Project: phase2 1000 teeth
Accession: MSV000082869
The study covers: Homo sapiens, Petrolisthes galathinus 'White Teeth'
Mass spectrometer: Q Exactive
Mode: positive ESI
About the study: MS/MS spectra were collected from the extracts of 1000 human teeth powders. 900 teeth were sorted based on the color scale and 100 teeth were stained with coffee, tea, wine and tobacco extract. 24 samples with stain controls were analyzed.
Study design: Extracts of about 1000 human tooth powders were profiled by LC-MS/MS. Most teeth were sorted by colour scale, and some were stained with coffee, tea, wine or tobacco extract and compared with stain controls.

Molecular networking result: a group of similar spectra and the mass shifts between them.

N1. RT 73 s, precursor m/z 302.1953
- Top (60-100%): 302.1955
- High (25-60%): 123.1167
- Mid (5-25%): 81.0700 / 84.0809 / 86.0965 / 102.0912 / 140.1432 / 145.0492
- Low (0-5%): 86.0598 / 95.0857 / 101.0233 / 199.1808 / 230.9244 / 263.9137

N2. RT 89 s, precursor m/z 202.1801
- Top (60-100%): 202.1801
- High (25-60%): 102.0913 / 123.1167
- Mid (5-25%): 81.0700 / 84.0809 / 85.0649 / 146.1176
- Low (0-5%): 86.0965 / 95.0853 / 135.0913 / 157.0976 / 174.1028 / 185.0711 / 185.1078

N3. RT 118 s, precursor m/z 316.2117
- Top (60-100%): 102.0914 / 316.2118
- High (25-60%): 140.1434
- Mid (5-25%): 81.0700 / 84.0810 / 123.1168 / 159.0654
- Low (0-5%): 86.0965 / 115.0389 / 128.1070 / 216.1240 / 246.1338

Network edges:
N1 = N2 +C4H4O3 (100.0152)
N3 = N1 +CH2 (14.0164)

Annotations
N2: Level 3: C11H23NO2 | [M+H]+ | 4-Hydroxy-1-(2-hydroxyethyl)-2,2,6,6-tetramethylpiperidine or isomer | N1(CCO)C(C)(C)CC(O)CC1(C)C
N1: Ion formula probably C15H28NO5+.
N3: Likely formula C16H29NO5 ([M+H]+, ion C16H30NO5+).
